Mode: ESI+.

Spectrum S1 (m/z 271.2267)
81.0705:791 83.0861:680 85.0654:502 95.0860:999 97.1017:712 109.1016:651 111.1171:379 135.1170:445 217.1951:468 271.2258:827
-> Likely formula C16H30O3 ([M+H]+, ion C16H31O3+). RT 6.2 min.
Peak formulas, by exact mass: m/z 81.0705 C6H9+ | m/z 83.0861 C6H11+ | m/z 85.0654 C5H9O+ | m/z 95.0860 C7H11+ | m/z 97.1017 C7H13+ | m/z 109.1016 C8H13+ | m/z 111.1171 C8H15+ | m/z 135.1170 C10H15+ | m/z 217.1951 C16H25+ (3 H2O lost) | m/z 271.2258 precursor

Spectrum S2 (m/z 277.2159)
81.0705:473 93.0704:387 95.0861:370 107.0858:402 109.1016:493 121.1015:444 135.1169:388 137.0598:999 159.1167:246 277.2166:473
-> Ion formula C18H29O2+; adduct and structure open. RT 4.9 min.
Peak formulas, by exact mass: m/z 81.0705 C6H9+ | m/z 93.0704 C7H9+ | m/z 95.0861 C7H11+ | m/z 107.0858 C8H11+ | m/z 109.1016 C8H13+ | m/z 121.1015 C9H13+ | m/z 135.1169 C10H15+ | m/z 137.0598 C8H9O2+ | m/z 159.1167 C12H15+ | m/z 277.2166 precursor

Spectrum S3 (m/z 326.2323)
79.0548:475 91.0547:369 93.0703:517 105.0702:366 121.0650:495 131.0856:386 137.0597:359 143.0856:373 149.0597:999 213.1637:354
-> Ion formula C18H32NO4+; adduct and structure open. RT 5.1 min.
Peak formulas, by exact mass: m/z 79.0548 C6H7+ | m/z 91.0547 C7H7+ | m/z 93.0703 C7H9+ | m/z 105.0702 C8H9+ | m/z 121.0650 C8H9O+ | m/z 131.0856 C10H11+ | m/z 137.0597 C8H9O2+ | m/z 143.0856 C11H11+ | m/z 149.0597 C9H9O2+ | m/z 213.1637 C16H21+

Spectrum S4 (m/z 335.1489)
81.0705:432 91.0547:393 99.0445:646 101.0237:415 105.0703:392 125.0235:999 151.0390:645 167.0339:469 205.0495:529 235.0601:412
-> Ion formula C18H23O6+; adduct and structure open. RT 4.8 min.
Peak formulas, by exact mass: m/z 81.0705 C6H9+ | m/z 91.0547 C7H7+ | m/z 99.0445 C5H7O2+ | m/z 101.0237 C4H5O3+ | m/z 105.0703 C8H9+ | m/z 125.0235 C6H5O3+ | m/z 151.0390 C8H7O3+ | m/z 167.0339 C8H7O4+ | m/z 205.0495 C11H9O4+ | m/z 235.0601 C12H11O5+

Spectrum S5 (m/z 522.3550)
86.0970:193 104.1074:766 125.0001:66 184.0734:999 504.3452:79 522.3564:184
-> Fragments are those of a lysophosphatidylcholine. Mass fits LPC 18:1, C26H52NO7P, as [M+H]+. RT 6.0 min.
Peak formulas, by exact mass: m/z 86.0970 C5H12N+ | m/z 104.1074 C5H14NO+ | m/z 125.0001 C2H6O4P+ | m/z 184.0734 C5H15NO4P+ | m/z 504.3452 C26H51NO6P+ (H2O lost) | m/z 522.3564 precursor

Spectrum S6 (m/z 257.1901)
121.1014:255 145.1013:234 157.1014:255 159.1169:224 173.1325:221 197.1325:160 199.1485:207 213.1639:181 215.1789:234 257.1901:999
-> Ion formula C18H25O+; adduct and structure open. Class: Prenol lipids. RT 5.3 min.
Peak formulas, by exact mass: m/z 121.1014 C9H13+ | m/z 145.1013 C11H13+ | m/z 157.1014 C12H13+ | m/z 159.1169 C12H15+ (C6H10O lost) | m/z 173.1325 C13H17+ (C5H8O lost) | m/z 197.1325 C15H17+ (C3H8O lost) | m/z 199.1485 C15H19+ (C3H6O lost) | m/z 213.1639 C16H21+ (C2H4O lost) | m/z 257.1901 precursor

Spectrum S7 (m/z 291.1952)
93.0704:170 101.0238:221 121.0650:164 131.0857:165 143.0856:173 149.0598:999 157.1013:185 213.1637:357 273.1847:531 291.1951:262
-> Ion formula C18H27O3+; adduct and structure open. RT 4.7 min.
Peak formulas, by exact mass: m/z 93.0704 C7H9+ | m/z 101.0238 C4H5O3+ | m/z 121.0650 C8H9O+ | m/z 131.0857 C10H11+ | m/z 143.0856 C11H11+ | m/z 149.0598 C9H9O2+ | m/z 157.1013 C12H13+ | m/z 213.1637 C16H21+ (C2H6O3 lost) | m/z 273.1847 C18H25O2+ (H2O lost) | m/z 291.1951 precursor

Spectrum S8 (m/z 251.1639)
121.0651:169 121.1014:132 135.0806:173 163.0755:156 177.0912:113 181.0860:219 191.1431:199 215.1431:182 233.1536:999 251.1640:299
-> Likely formula C15H22O3 ([M+H]+, ion C15H23O3+). RT 4.8 min.
Peak formulas, by exact mass: m/z 121.0651 C8H9O+ | m/z 121.1014 C9H13+ | m/z 135.0806 C9H11O+ | m/z 163.0755 C10H11O2+ (C5H12O lost) | m/z 177.0912 C11H13O2+ (C4H10O lost) | m/z 181.0860 C10H13O3+ (C5H10 lost) | m/z 191.1431 C13H19O+ (C2H4O2 lost) | m/z 215.1431 C15H19O+ (2 H2O lost) | m/z 233.1536 C15H21O2+ (H2O lost) | m/z 251.1640 precursor

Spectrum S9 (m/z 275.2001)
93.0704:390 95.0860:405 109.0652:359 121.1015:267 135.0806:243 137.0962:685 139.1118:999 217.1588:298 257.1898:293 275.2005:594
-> Ion formula C18H27O2+; adduct and structure open. RT 6.1 min.
Peak formulas, by exact mass: m/z 93.0704 C7H9+ | m/z 95.0860 C7H11+ | m/z 109.0652 C7H9O+ | m/z 121.1015 C9H13+ | m/z 135.0806 C9H11O+ | m/z 137.0962 C9H13O+ | m/z 139.1118 C9H15O+ | m/z 217.1588 C15H21O+ (C3H6O lost) | m/z 257.1898 C18H25O+ (H2O lost) | m/z 275.2005 precursor

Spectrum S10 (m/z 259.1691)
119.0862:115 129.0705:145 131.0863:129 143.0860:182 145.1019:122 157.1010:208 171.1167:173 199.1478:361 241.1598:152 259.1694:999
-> Ion formula C17H23O2+; adduct and structure open. RT 5.6 min.
Peak formulas, by exact mass: m/z 119.0862 C9H11+ | m/z 129.0705 C10H9+ | m/z 131.0863 C10H11+ | m/z 143.0860 C11H11+ | m/z 145.1019 C11H13+ | m/z 157.1010 C12H13+ | m/z 171.1167 C13H15+ (C4H8O2 lost) | m/z 199.1478 C15H19+ (C2H4O2 lost) | m/z 241.1598 C17H21O+ (H2O lost) | m/z 259.1694 precursor

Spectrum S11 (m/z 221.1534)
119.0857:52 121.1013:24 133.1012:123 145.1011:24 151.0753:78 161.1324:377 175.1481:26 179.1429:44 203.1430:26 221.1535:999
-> Ion formula C14H21O2+; adduct and structure open. RT 5.4 min.
Peak formulas, by exact mass: m/z 119.0857 C9H11+ | m/z 121.1013 C9H13+ | m/z 133.1012 C10H13+ (C4H8O2 lost) | m/z 145.1011 C11H13+ (C3H8O2 lost) | m/z 151.0753 C9H11O2+ (C5H10 lost) | m/z 161.1324 C12H17+ (C2H4O2 lost) | m/z 175.1481 C13H19+ (CH2O2 lost) | m/z 179.1429 C12H19O+ (C2H2O lost) | m/z 203.1430 C14H19O+ (H2O lost) | m/z 221.1535 precursor

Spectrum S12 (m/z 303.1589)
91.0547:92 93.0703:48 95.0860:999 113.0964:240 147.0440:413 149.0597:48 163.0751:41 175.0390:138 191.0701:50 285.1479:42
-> Ion formula C18H23O4+; adduct and structure open. RT 5.1 min.
Peak formulas, by exact mass: m/z 91.0547 C7H7+ | m/z 93.0703 C7H9+ | m/z 95.0860 C7H11+ | m/z 113.0964 C7H13O+ | m/z 147.0440 C9H7O2+ | m/z 149.0597 C9H9O2+ | m/z 163.0751 C10H11O2+ | m/z 175.0390 C10H7O3+ | m/z 191.0701 C11H11O3+ | m/z 285.1479 C18H21O3+ (H2O lost)

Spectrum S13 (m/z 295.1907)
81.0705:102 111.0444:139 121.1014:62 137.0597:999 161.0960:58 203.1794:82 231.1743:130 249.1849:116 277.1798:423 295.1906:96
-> Likely formula C17H26O4 ([M+H]+, ion C17H27O4+). RT 4.9 min.
Peak formulas, by exact mass: m/z 81.0705 C6H9+ | m/z 111.0444 C6H7O2+ | m/z 121.1014 C9H13+ | m/z 137.0597 C8H9O2+ | m/z 161.0960 C11H13O+ | m/z 203.1794 C15H23+ (C2H4O4 lost) | m/z 231.1743 C16H23O+ (CH2O2 + H2O lost) | m/z 249.1849 C16H25O2+ (CH2O2 lost) | m/z 277.1798 C17H25O3+ (H2O lost) | m/z 295.1906 precursor

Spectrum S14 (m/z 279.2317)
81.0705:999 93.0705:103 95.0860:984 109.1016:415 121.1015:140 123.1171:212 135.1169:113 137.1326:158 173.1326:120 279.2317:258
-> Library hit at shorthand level: FA 18:3 | C18H30O2 | [M+H]+. The chain is known only by its carbons and double bonds. RT 6.3 min.
Peak formulas, by exact mass: m/z 81.0705 C6H9+ | m/z 93.0705 C7H9+ | m/z 95.0860 C7H11+ | m/z 109.1016 C8H13+ | m/z 121.1015 C9H13+ | m/z 123.1171 C9H15+ | m/z 135.1169 C10H15+ | m/z 137.1326 C10H17+ | m/z 279.2317 precursor

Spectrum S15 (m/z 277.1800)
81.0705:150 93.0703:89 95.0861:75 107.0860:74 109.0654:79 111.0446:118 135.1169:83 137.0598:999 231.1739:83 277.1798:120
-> Ion formula C17H25O3+; adduct and structure open. RT 5.7 min.
Peak formulas, by exact mass: m/z 81.0705 C6H9+ | m/z 93.0703 C7H9+ | m/z 95.0861 C7H11+ | m/z 107.0860 C8H11+ | m/z 109.0654 C7H9O+ | m/z 111.0446 C6H7O2+ | m/z 135.1169 C10H15+ | m/z 137.0598 C8H9O2+ | m/z 231.1739 C16H23O+ (CH2O2 lost) | m/z 277.1798 precursor

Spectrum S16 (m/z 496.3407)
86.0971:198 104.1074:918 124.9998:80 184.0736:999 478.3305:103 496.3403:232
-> LPC 16:0, C24H50NO7P, [M+H]+; lysophosphatidylcholine by its class-specific fragments. The spectrum gives chain length, not branching or attachment site. RT 5.8 min.
Peak formulas, by exact mass: m/z 86.0971 C5H12N+ | m/z 104.1074 C5H14NO+ | m/z 124.9998 C2H6O4P+ | m/z 184.0736 C5H15NO4P+ | m/z 478.3305 C24H49NO6P+ (H2O lost) | m/z 496.3403 precursor

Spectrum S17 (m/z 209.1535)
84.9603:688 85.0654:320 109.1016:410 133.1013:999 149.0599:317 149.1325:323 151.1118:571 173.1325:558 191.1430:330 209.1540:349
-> Ion formula C13H21O2+; adduct and structure open. RT 5.3 min.
Peak formulas, by exact mass: m/z 85.0654 C5H9O+ | m/z 109.1016 C8H13+ | m/z 133.1013 C10H13+ (C3H8O2 lost) | m/z 149.1325 C11H17+ (C2H4O2 lost) | m/z 151.1118 C10H15O+ (C3H6O lost) | m/z 173.1325 C13H17+ (2 H2O lost) | m/z 191.1430 C13H19O+ (H2O lost) | m/z 209.1540 precursor

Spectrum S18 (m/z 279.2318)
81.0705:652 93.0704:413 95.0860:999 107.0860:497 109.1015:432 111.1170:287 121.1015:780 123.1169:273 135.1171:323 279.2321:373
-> Ion formula C18H31O2+; adduct and structure open. RT 5.2 min.
Peak formulas, by exact mass: m/z 81.0705 C6H9+ | m/z 93.0704 C7H9+ | m/z 95.0860 C7H11+ | m/z 107.0860 C8H11+ | m/z 109.1015 C8H13+ | m/z 111.1170 C8H15+ | m/z 121.1015 C9H13+ | m/z 123.1169 C9H15+ | m/z 135.1171 C10H15+ | m/z 279.2321 precursor

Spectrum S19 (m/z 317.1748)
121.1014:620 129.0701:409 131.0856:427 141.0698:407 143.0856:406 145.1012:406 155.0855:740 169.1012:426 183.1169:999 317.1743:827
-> Ion formula C19H25O4+; adduct and structure open. RT 4.9 min.
Peak formulas, by exact mass: m/z 121.1014 C9H13+ | m/z 129.0701 C10H9+ | m/z 131.0856 C10H11+ | m/z 141.0698 C11H9+ | m/z 143.0856 C11H11+ | m/z 145.1012 C11H13+ | m/z 155.0855 C12H11+ | m/z 169.1012 C13H13+ | m/z 183.1169 C14H15+ | m/z 317.1743 precursor

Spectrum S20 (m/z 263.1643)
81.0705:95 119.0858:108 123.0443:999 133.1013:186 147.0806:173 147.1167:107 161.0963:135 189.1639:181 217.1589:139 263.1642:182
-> Ion formula C16H23O3+; adduct and structure open. RT 4.7 min.
Peak formulas, by exact mass: m/z 81.0705 C6H9+ | m/z 119.0858 C9H11+ | m/z 123.0443 C7H7O2+ | m/z 133.1013 C10H13+ | m/z 147.0806 C10H11O+ | m/z 147.1167 C11H15+ | m/z 161.0963 C11H13O+ | m/z 189.1639 C14H21+ (C2H2O3 lost) | m/z 217.1589 C15H21O+ (CH2O2 lost) | m/z 263.1642 precursor

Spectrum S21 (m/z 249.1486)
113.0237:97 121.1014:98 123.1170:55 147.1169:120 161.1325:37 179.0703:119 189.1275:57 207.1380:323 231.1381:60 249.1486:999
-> Ion formula C15H21O3+; adduct and structure open. RT 5.0 min.
Peak formulas, by exact mass: m/z 113.0237 C5H5O3+ | m/z 121.1014 C9H13+ | m/z 123.1170 C9H15+ | m/z 147.1169 C11H15+ | m/z 161.1325 C12H17+ (C3H4O3 lost) | m/z 179.0703 C10H11O3+ (C5H10 lost) | m/z 189.1275 C13H17O+ (C2H4O2 lost) | m/z 207.1380 C13H19O2+ (C2H2O lost) | m/z 231.1381 C15H19O2+ (H2O lost) | m/z 249.1486 precursor

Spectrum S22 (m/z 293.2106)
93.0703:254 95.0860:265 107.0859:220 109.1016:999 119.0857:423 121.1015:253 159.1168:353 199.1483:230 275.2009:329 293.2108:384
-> Ion formula C18H29O3+; adduct and structure open. RT 5.3 min.
Peak formulas, by exact mass: m/z 93.0703 C7H9+ | m/z 95.0860 C7H11+ | m/z 107.0859 C8H11+ | m/z 109.1016 C8H13+ | m/z 119.0857 C9H11+ | m/z 121.1015 C9H13+ | m/z 159.1168 C12H15+ | m/z 199.1483 C15H19+ (C3H10O3 lost) | m/z 275.2009 C18H27O2+ (H2O lost) | m/z 293.2108 precursor

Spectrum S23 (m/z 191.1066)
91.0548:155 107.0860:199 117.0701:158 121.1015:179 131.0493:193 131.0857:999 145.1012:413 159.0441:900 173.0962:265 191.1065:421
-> Ion formula C12H15O2+; adduct and structure open. RT 4.9 min.
Peak formulas, by exact mass: m/z 91.0548 C7H7+ | m/z 107.0860 C8H11+ (C4H4O2 lost) | m/z 117.0701 C9H9+ (C3H6O2 lost) | m/z 121.1015 C9H13+ (C3H2O2 lost) | m/z 131.0493 C9H7O+ (C3H8O lost) | m/z 131.0857 C10H11+ (C2H4O2 lost) | m/z 145.1012 C11H13+ (CH2O2 lost) | m/z 173.0962 C12H13O+ (H2O lost) | m/z 191.1065 precursor

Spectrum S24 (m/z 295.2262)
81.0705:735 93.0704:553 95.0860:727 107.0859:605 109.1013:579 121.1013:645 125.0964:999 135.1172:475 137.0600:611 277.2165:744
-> Ion formula C18H31O3+; adduct and structure open. RT 5.0 min.
Peak formulas, by exact mass: m/z 81.0705 C6H9+ | m/z 93.0704 C7H9+ | m/z 95.0860 C7H11+ | m/z 107.0859 C8H11+ | m/z 109.1013 C8H13+ | m/z 121.1013 C9H13+ | m/z 125.0964 C8H13O+ | m/z 135.1172 C10H15+ | m/z 137.0600 C8H9O2+ | m/z 277.2165 C18H29O2+ (H2O lost)

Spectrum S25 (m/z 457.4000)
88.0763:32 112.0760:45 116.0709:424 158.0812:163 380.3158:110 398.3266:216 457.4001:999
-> Ion formula C26H53N2O4+; adduct and structure open. RT 5.0 min.
Peak formulas, by exact mass: m/z 88.0763 C4H10NO+ | m/z 112.0760 C6H10NO+ | m/z 116.0709 C5H10NO2+ | m/z 158.0812 C7H12NO3+ | m/z 380.3158 C23H42NO3+ (C3H11NO lost) | m/z 398.3266 C23H44NO4+ (C3H9N lost) | m/z 457.4001 precursor

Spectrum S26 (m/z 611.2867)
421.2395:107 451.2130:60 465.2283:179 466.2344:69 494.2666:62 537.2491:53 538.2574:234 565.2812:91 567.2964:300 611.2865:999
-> Likely formula C35H38N4O6 ([M+H]+, ion C35H39N4O6+). RT 6.3 min.
Chance of each structure for C35H38N4O6 [M+H]+: CCC1=C(C)C2=NC1=CC1=NC(=C(CC(=O)OC)C3=NC(=CC4=NC(=C2)C(CC)=C4C)C(C)C3CCC(=O)O)C(C(=O)O)=C1C (in silico) (0.06) | CCC1c2cc3[nH]c4c(c3C)C(=O)C(C(=O)O)c4c3nc(cc4[nH]c(cc(n2)C1C)c(C(C)=O)c4C)C(C)C3CCC(=O)OC (0.06) | other (0.88)
Peak formulas, by exact mass: m/z 537.2491 C32H33N4O4+ (C3H6O2 lost) | m/z 538.2574 C32H34N4O4+• | m/z 565.2812 C34H37N4O4+ (CH2O2 lost) | m/z 567.2964 C34H39N4O4+ (CO2 lost) | m/z 611.2865 precursor

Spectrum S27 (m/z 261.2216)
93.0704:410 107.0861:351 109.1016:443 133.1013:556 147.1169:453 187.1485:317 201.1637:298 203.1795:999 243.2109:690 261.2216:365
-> Ion formula C18H29O+; adduct and structure open. RT 5.7 min.
Peak formulas, by exact mass: m/z 93.0704 C7H9+ | m/z 107.0861 C8H11+ | m/z 109.1016 C8H13+ | m/z 133.1013 C10H13+ | m/z 147.1169 C11H15+ | m/z 187.1485 C14H19+ (C4H10O lost) | m/z 201.1637 C15H21+ (C3H8O lost) | m/z 203.1795 C15H23+ (C3H6O lost) | m/z 243.2109 C18H27+ (H2O lost) | m/z 261.2216 precursor

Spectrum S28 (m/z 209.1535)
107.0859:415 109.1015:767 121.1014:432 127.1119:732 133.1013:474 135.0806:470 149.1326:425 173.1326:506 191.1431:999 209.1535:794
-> Ion formula C13H21O2+; adduct and structure open. RT 4.9 min.
Peak formulas, by exact mass: m/z 107.0859 C8H11+ | m/z 109.1015 C8H13+ | m/z 121.1014 C9H13+ (C4H8O2 lost) | m/z 127.1119 C8H15O+ (C5H6O lost) | m/z 133.1013 C10H13+ (C3H8O2 lost) | m/z 135.0806 C9H11O+ (C4H10O lost) | m/z 149.1326 C11H17+ (C2H4O2 lost) | m/z 173.1326 C13H17+ (2 H2O lost) | m/z 191.1431 C13H19O+ (H2O lost) | m/z 209.1535 precursor

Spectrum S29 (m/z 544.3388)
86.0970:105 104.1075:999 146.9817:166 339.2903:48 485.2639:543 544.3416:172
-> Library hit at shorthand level: LPC 18:1 | C26H52NO7P | [M+Na]+. RT 6.0 min.
Peak formulas, by exact mass: m/z 86.0970 C5H12N+ | m/z 104.1075 C5H14NO+ | m/z 146.9817 C2H5NaO4P+ | m/z 339.2903 C21H39O3+ | m/z 485.2639 C23H43NaO7P+ (C3H9N lost) | m/z 544.3416 precursor

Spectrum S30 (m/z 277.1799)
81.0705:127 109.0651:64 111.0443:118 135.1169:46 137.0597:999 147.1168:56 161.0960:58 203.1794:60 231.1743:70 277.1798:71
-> Ion formula C17H25O3+; adduct and structure open. RT 4.9 min.
Peak formulas, by exact mass: m/z 81.0705 C6H9+ | m/z 109.0651 C7H9O+ | m/z 111.0443 C6H7O2+ | m/z 135.1169 C10H15+ | m/z 137.0597 C8H9O2+ | m/z 147.1168 C11H15+ | m/z 161.0960 C11H13O+ | m/z 203.1794 C15H23+ (C2H2O3 lost) | m/z 231.1743 C16H23O+ (CH2O2 lost) | m/z 277.1798 precursor

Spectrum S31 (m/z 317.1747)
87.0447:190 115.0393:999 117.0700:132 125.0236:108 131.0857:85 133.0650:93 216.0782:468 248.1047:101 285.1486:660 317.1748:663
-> Ion formula C19H25O4+; adduct and structure open. RT 5.8 min.
Peak formulas, by exact mass: m/z 87.0447 C4H7O2+ | m/z 115.0393 C5H7O3+ | m/z 117.0700 C9H9+ | m/z 125.0236 C6H5O3+ | m/z 131.0857 C10H11+ | m/z 133.0650 C9H9O+ | m/z 216.0782 C13H12O3+• | m/z 248.1047 C14H16O4+• | m/z 285.1486 C18H21O3+ (CH4O lost) | m/z 317.1748 precursor

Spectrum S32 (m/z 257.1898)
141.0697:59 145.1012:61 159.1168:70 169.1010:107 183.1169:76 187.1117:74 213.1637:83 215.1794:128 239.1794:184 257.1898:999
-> Ion formula C18H25O+; adduct and structure open. RT 6.0 min.
Peak formulas, by exact mass: m/z 141.0697 C11H9+ | m/z 145.1012 C11H13+ | m/z 159.1168 C12H15+ (C6H10O lost) | m/z 169.1010 C13H13+ (C5H12O lost) | m/z 183.1169 C14H15+ (C4H10O lost) | m/z 187.1117 C13H15O+ (C5H10 lost) | m/z 213.1637 C16H21+ (C2H4O lost) | m/z 215.1794 C16H23+ (C2H2O lost) | m/z 239.1794 C18H23+ (H2O lost) | m/z 257.1898 precursor

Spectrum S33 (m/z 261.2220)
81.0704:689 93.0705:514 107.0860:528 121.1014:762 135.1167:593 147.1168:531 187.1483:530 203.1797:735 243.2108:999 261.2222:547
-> Ion formula C18H29O+; adduct and structure open. RT 6.1 min.
Peak formulas, by exact mass: m/z 81.0704 C6H9+ | m/z 93.0705 C7H9+ | m/z 107.0860 C8H11+ | m/z 121.1014 C9H13+ | m/z 135.1167 C10H15+ | m/z 147.1168 C11H15+ | m/z 187.1483 C14H19+ (C4H10O lost) | m/z 203.1797 C15H23+ (C3H6O lost) | m/z 243.2108 C18H27+ (H2O lost) | m/z 261.2222 precursor

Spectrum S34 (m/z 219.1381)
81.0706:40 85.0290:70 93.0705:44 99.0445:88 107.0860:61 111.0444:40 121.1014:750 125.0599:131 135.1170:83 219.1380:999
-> Ion formula C14H19O2+; adduct and structure open. RT 5.0 min.
Peak formulas, by exact mass: m/z 81.0706 C6H9+ | m/z 85.0290 C4H5O2+ | m/z 93.0705 C7H9+ | m/z 99.0445 C5H7O2+ | m/z 107.0860 C8H11+ | m/z 111.0444 C6H7O2+ | m/z 121.1014 C9H13+ (C5H6O2 lost) | m/z 125.0599 C7H9O2+ (C7H10 lost) | m/z 135.1170 C10H15+ (C4H4O2 lost) | m/z 219.1380 precursor

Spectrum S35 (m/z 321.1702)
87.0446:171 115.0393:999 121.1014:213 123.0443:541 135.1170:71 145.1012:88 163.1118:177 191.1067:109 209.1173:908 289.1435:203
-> Best ion formula, uncertain: C18H25O5+. RT 5.9 min.
Peak formulas, by exact mass: m/z 87.0446 C4H7O2+ | m/z 115.0393 C5H7O3+ | m/z 121.1014 C9H13+ | m/z 123.0443 C7H7O2+ | m/z 135.1170 C10H15+ | m/z 145.1012 C11H13+ | m/z 163.1118 C11H15O+ | m/z 191.1067 C12H15O2+ | m/z 209.1173 C12H17O3+ | m/z 289.1435 C17H21O4+ (CH4O lost)

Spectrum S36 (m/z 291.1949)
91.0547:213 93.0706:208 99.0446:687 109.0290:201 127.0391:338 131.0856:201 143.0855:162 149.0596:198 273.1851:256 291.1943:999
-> Unassigned. RT 5.9 min.

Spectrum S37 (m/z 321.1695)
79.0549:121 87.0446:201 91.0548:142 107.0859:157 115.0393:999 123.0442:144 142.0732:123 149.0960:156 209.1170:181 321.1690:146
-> Best ion formula, uncertain: C18H25O5+. RT 5.2 min.
Peak formulas, by exact mass: m/z 79.0549 C6H7+ | m/z 87.0446 C4H7O2+ | m/z 91.0548 C7H7+ | m/z 107.0859 C8H11+ | m/z 115.0393 C5H7O3+ | m/z 123.0442 C7H7O2+ | m/z 149.0960 C10H13O+ | m/z 209.1170 C12H17O3+ | m/z 321.1690 precursor

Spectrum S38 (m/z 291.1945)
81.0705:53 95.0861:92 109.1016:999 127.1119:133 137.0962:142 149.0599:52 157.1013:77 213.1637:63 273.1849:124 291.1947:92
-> Ion formula C18H27O3+; adduct and structure open. RT 5.1 min.
Peak formulas, by exact mass: m/z 81.0705 C6H9+ | m/z 95.0861 C7H11+ | m/z 109.1016 C8H13+ | m/z 127.1119 C8H15O+ | m/z 137.0962 C9H13O+ | m/z 149.0599 C9H9O2+ | m/z 157.1013 C12H13+ | m/z 213.1637 C16H21+ (C2H6O3 lost) | m/z 273.1849 C18H25O2+ (H2O lost) | m/z 291.1947 precursor

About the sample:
Sample origin: Stachytarpheta cayennensis
Acquired on: Q Exactive
Preparation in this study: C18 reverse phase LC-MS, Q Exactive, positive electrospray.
Extract: methanol-water (4:1)
Latitude and longitude as deposited: 21.64 N, 158.07 W
Method: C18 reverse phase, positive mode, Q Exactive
Material: plant
Project: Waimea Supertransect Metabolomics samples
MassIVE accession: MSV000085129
